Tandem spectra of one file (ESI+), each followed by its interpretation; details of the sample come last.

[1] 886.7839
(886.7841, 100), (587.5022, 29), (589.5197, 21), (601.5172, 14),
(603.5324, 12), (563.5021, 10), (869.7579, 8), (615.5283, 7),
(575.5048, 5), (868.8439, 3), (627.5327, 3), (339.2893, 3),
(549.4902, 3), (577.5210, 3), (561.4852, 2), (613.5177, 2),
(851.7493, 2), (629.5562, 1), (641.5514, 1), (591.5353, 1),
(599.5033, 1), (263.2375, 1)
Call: [M+NH4]+ of TG 53:4, C56H100O6 (rule-based lipid annotation). Eluted at 624 s.
Peak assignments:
339.2893 C21H39O3+
549.4902 C35H65O4+
561.4852 C36H65O4+
563.5021 C36H67O4+
575.5048 C37H67O4+
577.5210 C37H69O4+
587.5022 C38H67O4+
589.5197 C38H69O4+
591.5353 C38H71O4+
601.5172 C39H69O4+
603.5324 C39H71O4+
613.5177 C40H69O4+
627.5327 C41H71O4+
641.5514 C42H73O4+
851.7493 C56H99O5+ (H2O + NH3 lost)
869.7579 C56H101O6+ (NH3 lost)
886.7841 precursor

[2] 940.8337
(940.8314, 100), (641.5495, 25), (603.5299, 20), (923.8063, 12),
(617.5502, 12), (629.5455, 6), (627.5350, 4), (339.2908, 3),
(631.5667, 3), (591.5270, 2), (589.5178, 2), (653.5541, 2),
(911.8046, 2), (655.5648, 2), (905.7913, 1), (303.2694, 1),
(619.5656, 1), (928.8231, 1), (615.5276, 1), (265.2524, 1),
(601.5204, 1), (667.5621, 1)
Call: Level 3: TG 57:5 | C60H106O6 | [M+NH4]+. Eluted at 642 s.
Peak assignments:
265.2524 C18H33O+
303.2694 C21H35O+
339.2908 C21H39O3+
589.5178 C38H69O4+
601.5204 C39H69O4+
617.5502 C40H73O4+
619.5656 C40H75O4+
627.5350 C41H71O4+
631.5667 C41H75O4+
641.5495 C42H73O4+
653.5541 C43H73O4+
655.5648 C43H75O4+
905.7913 C60H105O5+ (H2O + NH3 lost)
911.8046 C59H107O6+ (CH3N lost)
923.8063 C60H107O6+ (NH3 lost)
940.8314 precursor

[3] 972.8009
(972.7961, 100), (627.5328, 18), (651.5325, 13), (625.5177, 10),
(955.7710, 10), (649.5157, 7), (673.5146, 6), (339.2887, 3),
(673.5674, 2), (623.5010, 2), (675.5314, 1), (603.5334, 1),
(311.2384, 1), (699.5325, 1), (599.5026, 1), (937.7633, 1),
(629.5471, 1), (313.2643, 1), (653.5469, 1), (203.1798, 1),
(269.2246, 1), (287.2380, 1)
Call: [M+NH4]+ of TG 60:10, C63H102O6 (rule-based lipid annotation). Eluted at 614 s.
Peak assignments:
203.1798 C15H23+
311.2384 C22H31O+
339.2887 C21H39O3+
599.5026 C39H67O4+
603.5334 C39H71O4+
623.5010 C41H67O4+
625.5177 C41H69O4+
627.5328 C41H71O4+
629.5471 C41H73O4+
649.5157 C43H69O4+
651.5325 C43H71O4+
673.5674 C42H75NO5+•
675.5314 C45H71O4+
699.5325 C47H71O4+
937.7633 C63H101O5+ (H2O + NH3 lost)
955.7710 C63H103O6+ (NH3 lost)
972.7961 precursor

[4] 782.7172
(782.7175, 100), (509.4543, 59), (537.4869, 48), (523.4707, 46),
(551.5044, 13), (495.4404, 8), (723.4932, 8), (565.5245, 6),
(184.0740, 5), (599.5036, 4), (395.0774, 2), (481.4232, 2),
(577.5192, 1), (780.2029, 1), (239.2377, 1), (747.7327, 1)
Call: Lipid TG 45:0 (C48H92O6, [M+NH4]+), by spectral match. Belongs to triacylglycerol. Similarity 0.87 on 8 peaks. Eluted at 611 s.
Peak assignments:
495.4404 C31H59O4+
509.4543 C32H61O4+
523.4707 C33H63O4+
537.4869 C34H65O4+
551.5044 C35H67O4+
782.7175 precursor

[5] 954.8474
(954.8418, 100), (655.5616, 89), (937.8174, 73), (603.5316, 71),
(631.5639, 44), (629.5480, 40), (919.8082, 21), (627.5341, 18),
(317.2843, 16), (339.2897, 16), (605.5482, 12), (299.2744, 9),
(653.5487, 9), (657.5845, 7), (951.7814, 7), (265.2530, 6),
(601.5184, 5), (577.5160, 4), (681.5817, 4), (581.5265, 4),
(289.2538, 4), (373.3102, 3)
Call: Level 3: TG 58:5 | C61H108O6 | [M+NH4]+. Eluted at 648 s.
Peak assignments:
265.2530 C18H33O+
289.2538 C20H33O+
299.2744 C22H35+
317.2843 C22H37O+
339.2897 C21H39O3+
581.5265 C40H69O2+
601.5184 C39H69O4+
603.5316 C39H71O4+
605.5482 C39H73O4+
627.5341 C41H71O4+
629.5480 C41H73O4+
631.5639 C41H75O4+
653.5487 C43H73O4+
657.5845 C43H77O4+
681.5817 C45H77O4+
919.8082 C61H107O5+ (H2O + NH3 lost)
937.8174 C61H109O6+ (NH3 lost)
954.8418 precursor

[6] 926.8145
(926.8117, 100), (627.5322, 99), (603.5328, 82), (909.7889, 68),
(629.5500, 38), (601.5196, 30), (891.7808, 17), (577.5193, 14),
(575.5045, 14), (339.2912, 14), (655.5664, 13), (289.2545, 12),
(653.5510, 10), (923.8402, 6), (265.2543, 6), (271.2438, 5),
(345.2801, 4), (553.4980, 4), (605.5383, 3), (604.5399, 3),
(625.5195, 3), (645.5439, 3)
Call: triacylglycerol; TG 56:5; C59H104O6; [M+NH4]+. Sum composition; the individual chains are not resolved. Eluted at 632 s.
Peak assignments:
265.2543 C18H33O+
271.2438 C20H31+
289.2545 C20H33O+
339.2912 C21H39O3+
575.5045 C37H67O4+
577.5193 C37H69O4+
601.5196 C39H69O4+
603.5328 C39H71O4+
627.5322 C41H71O4+
629.5500 C41H73O4+
653.5510 C43H73O4+
655.5664 C43H75O4+
891.7808 C59H103O5+ (H2O + NH3 lost)
909.7889 C59H105O6+ (NH3 lost)
926.8117 precursor

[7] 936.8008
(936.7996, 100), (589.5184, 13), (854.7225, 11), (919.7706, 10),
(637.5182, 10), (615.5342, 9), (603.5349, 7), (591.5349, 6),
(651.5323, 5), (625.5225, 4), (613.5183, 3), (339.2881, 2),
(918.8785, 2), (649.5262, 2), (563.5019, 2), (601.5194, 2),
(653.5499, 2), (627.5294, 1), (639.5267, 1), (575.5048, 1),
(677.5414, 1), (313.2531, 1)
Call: Composition C60H106NO6+; not identified further. Likely class: Glycerolipids. Eluted at 622 s.
Peak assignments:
313.2531 C22H33O+
339.2881 C21H39O3+
563.5019 C36H67O4+
575.5048 C37H67O4+
589.5184 C38H69O4+
591.5349 C38H71O4+
601.5194 C39H69O4+
603.5349 C39H71O4+
613.5183 C40H69O4+
615.5342 C40H71O4+
625.5225 C41H69O4+
637.5182 C42H69O4+
649.5262 C39H71NO6+•
651.5323 C43H71O4+
653.5499 C43H73O4+
854.7225 C54H96NO6+ (C6H10 lost)
919.7706 C60H103O6+ (NH3 lost)
936.7996 precursor

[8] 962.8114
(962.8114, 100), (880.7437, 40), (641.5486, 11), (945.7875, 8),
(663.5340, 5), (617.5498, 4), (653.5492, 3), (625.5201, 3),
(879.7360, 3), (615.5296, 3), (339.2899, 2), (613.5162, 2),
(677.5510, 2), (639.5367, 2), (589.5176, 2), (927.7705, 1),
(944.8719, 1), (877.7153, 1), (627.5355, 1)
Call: Composition C62H108NO6+; not identified further. Likely class: Glycerolipids. Eluted at 625 s.
Peak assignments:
339.2899 C21H39O3+
613.5162 C40H69O4+
617.5498 C40H73O4+
625.5201 C41H69O4+
639.5367 C42H71O4+
641.5486 C42H73O4+
653.5492 C43H73O4+
663.5340 C44H71O4+
677.5510 C45H73O4+
880.7437 C56H98NO6+ (C6H10 lost)
945.7875 C62H105O6+ (NH3 lost)
962.8114 precursor

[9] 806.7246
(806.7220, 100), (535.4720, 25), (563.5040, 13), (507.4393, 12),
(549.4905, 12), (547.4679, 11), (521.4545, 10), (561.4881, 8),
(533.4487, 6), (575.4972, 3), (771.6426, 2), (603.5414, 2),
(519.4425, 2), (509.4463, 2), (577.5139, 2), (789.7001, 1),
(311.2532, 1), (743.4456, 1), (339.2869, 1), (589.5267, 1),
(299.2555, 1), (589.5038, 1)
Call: Composition C50H96NO6+; not identified further. Likely class: Glycerolipids. Eluted at 604 s.
Peak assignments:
507.4393 C32H59O4+
519.4425 C33H59O4+
521.4545 C33H61O4+
533.4487 C33H59NO4+•
535.4720 C34H63O4+
549.4905 C35H65O4+
561.4881 C36H65O4+
563.5040 C36H67O4+
789.7001 C50H93O6+ (NH3 lost)
806.7220 precursor

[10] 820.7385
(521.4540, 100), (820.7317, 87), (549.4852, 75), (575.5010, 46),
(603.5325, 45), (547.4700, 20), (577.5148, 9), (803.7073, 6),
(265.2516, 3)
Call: triacylglycerol; TG 48:2; C51H94O6; [M+NH4]+. Eluted at 609 s.
Peak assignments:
521.4540 C33H61O4+
547.4700 C35H63O4+
549.4852 C35H65O4+
575.5010 C37H67O4+
603.5325 C39H71O4+
820.7317 precursor

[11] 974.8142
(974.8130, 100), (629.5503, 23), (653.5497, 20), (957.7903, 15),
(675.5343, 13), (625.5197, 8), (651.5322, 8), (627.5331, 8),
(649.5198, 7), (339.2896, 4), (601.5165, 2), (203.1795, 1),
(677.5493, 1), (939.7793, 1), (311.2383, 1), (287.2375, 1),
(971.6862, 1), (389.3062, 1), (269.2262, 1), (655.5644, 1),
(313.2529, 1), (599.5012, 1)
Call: Level 3: TG 60:9 | C63H104O6 | [M+NH4]+. Eluted at 623 s.
Peak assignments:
203.1795 C15H23+
269.2262 C20H29+
287.2375 C20H31O+
311.2383 C22H31O+
339.2896 C21H39O3+
389.3062 C25H41O3+
601.5165 C39H69O4+
625.5197 C41H69O4+
627.5331 C41H71O4+
629.5503 C41H73O4+
649.5198 C43H69O4+
651.5322 C43H71O4+
653.5497 C43H73O4+
655.5644 C43H75O4+
675.5343 C45H71O4+
677.5493 C45H73O4+
939.7793 C63H103O5+ (H2O + NH3 lost)
957.7903 C63H105O6+ (NH3 lost)
974.8130 precursor

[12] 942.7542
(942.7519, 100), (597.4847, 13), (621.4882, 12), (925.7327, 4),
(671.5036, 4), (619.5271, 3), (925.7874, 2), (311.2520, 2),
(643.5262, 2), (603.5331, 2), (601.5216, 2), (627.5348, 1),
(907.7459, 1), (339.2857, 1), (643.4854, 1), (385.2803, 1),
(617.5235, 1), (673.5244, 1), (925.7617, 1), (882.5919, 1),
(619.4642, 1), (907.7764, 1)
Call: Level 3: TG 58:11 | C61H96O6 | [M+NH4]+. Eluted at 592 s.
Peak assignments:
597.4847 C39H65O4+
601.5216 C39H69O4+
603.5331 C39H71O4+
621.4882 C41H65O4+
627.5348 C41H71O4+
643.5262 C41H71O5+
671.5036 C45H67O4+
673.5244 C45H69O4+
925.7327 C61H97O6+ (NH3 lost)
942.7519 precursor

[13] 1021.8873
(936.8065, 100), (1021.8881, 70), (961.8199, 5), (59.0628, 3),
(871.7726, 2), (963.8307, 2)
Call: Composition C65H117N2O6+; not identified further. Another ion of the same compound would help confirm this. Eluted at 654 s.
Peak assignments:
936.8065 C60H106NO6+ (C5H11N lost)
961.8199 C63H109O6+ (C2H8N2 lost)
1021.8881 precursor

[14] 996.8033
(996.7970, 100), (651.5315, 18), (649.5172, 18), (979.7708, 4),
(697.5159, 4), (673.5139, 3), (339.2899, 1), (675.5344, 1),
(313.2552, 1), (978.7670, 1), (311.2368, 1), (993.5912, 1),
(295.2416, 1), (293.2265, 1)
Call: Lipid: TG 62:12 (C65H102O6, [M+NH4]+). Eluted at 615 s.
Peak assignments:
313.2552 C22H33O+
339.2899 C21H39O3+
649.5172 C43H69O4+
651.5315 C43H71O4+
675.5344 C45H71O4+
697.5159 C47H69O4+
979.7708 C65H103O6+ (NH3 lost)
996.7970 precursor

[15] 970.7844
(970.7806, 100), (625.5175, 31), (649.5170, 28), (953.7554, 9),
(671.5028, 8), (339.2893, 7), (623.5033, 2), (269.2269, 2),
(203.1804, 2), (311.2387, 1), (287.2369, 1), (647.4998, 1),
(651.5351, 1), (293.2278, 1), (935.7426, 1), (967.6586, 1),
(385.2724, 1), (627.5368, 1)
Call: [M+NH4]+ of TG 60:11, C63H100O6 (rule-based lipid annotation). Eluted at 607 s.
Peak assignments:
203.1804 C15H23+
269.2269 C20H29+
287.2369 C20H31O+
311.2387 C22H31O+
339.2893 C21H39O3+
623.5033 C41H67O4+
625.5175 C41H69O4+
649.5170 C43H69O4+
671.5028 C45H67O4+
953.7554 C63H101O6+ (NH3 lost)
970.7806 precursor

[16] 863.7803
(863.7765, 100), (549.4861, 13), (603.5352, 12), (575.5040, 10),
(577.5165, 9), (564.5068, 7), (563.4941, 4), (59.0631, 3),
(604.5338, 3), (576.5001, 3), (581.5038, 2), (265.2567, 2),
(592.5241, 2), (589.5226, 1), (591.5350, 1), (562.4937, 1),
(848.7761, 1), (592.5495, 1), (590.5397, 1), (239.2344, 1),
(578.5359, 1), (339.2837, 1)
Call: Composition C53H103N2O6+; not identified further. Another ion of the same compound would help confirm this. Eluted at 624 s.
Peak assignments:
563.4941 C35H65NO4+•
576.5001 C36H66NO4+
589.5226 C38H69O4+
604.5338 C38H70NO4+
863.7765 precursor

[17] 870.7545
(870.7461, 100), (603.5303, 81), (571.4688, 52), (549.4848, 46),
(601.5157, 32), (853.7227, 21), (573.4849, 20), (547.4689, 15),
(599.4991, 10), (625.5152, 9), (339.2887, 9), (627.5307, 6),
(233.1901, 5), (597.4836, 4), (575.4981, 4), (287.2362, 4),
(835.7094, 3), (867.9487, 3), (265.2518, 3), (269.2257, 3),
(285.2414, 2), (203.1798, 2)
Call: Formula only (level 4): ion C55H100NO6+; adduct uncertain. Eluted at 609 s.
Peak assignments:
233.1901 C16H25O+
287.2362 C20H31O+
339.2887 C21H39O3+
573.4849 C37H65O4+
870.7461 precursor

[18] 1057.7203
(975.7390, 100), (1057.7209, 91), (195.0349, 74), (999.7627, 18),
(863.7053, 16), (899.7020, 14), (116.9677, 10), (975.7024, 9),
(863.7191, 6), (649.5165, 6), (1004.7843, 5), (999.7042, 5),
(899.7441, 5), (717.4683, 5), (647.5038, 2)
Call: No confident match or formula. Eluted at 605 s.

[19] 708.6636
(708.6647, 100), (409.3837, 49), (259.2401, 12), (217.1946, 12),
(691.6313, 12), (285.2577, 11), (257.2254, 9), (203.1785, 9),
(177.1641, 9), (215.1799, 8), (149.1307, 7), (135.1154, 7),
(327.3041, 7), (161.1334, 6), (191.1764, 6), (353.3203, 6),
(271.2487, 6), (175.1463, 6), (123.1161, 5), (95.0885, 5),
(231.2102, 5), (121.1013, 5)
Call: Likely formula C48H82O2 ([M+NH4]+, ion C48H86NO2+). Eluted at 613 s.
Peak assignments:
121.1013 C9H13+
123.1161 C9H15+
161.1334 C12H17+
177.1641 C13H21+
203.1785 C15H23+
215.1799 C16H23+
217.1946 C16H25+
231.2102 C17H27+
257.2254 C19H29+
285.2577 C21H33+
327.3041 C24H39+
353.3203 C26H41+
409.3837 C30H49+
708.6647 precursor

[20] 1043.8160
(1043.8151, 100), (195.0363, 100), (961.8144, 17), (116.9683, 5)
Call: Unassigned. Eluted at 658 s.

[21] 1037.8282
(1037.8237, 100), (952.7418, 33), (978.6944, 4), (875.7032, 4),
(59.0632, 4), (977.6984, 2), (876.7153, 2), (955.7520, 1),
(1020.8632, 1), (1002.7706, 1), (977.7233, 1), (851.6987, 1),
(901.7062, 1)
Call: Composition C67H109N2O6+; not identified further. Another ion of the same compound would help confirm this. Eluted at 610 s.
Peak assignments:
952.7418 C62H98NO6+ (C5H11N lost)
1037.8237 precursor

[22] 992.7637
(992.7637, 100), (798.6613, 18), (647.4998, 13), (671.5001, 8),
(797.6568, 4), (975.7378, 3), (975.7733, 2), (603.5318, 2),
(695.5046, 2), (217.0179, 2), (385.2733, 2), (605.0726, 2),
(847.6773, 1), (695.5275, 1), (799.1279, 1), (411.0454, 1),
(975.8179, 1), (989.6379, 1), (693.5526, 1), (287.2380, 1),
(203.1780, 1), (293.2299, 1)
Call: Formula only (level 4): ion C65H102NO6+; adduct uncertain. Eluted at 595 s.
Peak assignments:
287.2380 C20H31O+
385.2733 C25H37O3+
603.5318 C39H71O4+
671.5001 C45H67O4+
695.5046 C47H67O4+
695.5275 C44H71O6+
797.6568 C58H85O+
975.7733 C65H101NO5+•
992.7637 precursor

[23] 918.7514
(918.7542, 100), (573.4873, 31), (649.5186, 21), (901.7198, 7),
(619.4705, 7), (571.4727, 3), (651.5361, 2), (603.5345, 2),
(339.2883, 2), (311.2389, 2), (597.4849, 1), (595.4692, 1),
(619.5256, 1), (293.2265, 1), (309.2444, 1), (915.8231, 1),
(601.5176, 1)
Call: Composition C59H100NO6+; not identified further. Eluted at 602 s.
Peak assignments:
311.2389 C22H31O+
339.2883 C21H39O3+
571.4727 C37H63O4+
573.4873 C37H65O4+
595.4692 C39H63O4+
597.4849 C39H65O4+
603.5345 C39H71O4+
619.4705 C41H63O4+
649.5186 C43H69O4+
651.5361 C43H71O4+
918.7542 precursor

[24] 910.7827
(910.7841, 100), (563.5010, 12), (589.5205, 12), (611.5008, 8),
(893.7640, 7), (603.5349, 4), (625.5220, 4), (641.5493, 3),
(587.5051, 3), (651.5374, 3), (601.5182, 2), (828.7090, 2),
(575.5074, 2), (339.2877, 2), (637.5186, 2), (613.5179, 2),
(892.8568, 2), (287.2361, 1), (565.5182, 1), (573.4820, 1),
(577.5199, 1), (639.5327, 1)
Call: triacylglycerol; TG 55:6; C58H100O6; [M+NH4]+. Eluted at 622 s.
Peak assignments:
287.2361 C20H31O+
339.2877 C21H39O3+
563.5010 C36H67O4+
565.5182 C36H69O4+
577.5199 C37H69O4+
587.5051 C38H67O4+
589.5205 C38H69O4+
601.5182 C39H69O4+
603.5349 C39H71O4+
611.5008 C40H67O4+
613.5179 C40H69O4+
625.5220 C41H69O4+
637.5186 C42H69O4+
639.5327 C42H71O4+
641.5493 C42H73O4+
651.5374 C43H71O4+
828.7090 C52H94NO6+ (C6H10 lost)
893.7640 C58H101O6+ (NH3 lost)
910.7841 precursor

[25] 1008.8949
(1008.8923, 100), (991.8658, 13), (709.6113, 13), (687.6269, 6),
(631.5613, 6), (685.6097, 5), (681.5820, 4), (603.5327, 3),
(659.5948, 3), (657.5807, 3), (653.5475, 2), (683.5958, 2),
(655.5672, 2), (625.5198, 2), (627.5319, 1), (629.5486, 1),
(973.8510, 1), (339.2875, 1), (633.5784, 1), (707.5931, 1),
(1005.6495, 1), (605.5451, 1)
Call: [M+NH4]+ of TG 62:6, C65H114O6 (rule-based lipid annotation). Eluted at 663 s.
Peak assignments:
603.5327 C39H71O4+
625.5198 C41H69O4+
627.5319 C41H71O4+
629.5486 C41H73O4+
633.5784 C41H77O4+
653.5475 C43H73O4+
655.5672 C43H75O4+
657.5807 C43H77O4+
659.5948 C43H79O4+
681.5820 C45H77O4+
683.5958 C45H79O4+
685.6097 C45H81O4+
687.6269 C45H83O4+
709.6113 C47H81O4+
991.8658 C65H115O6+ (NH3 lost)
1008.8923 precursor

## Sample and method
Sample origin: Homo sapiens
This injection: material: cultured liver cells; strain: Huh-7; method: positive mode QTOF
Study: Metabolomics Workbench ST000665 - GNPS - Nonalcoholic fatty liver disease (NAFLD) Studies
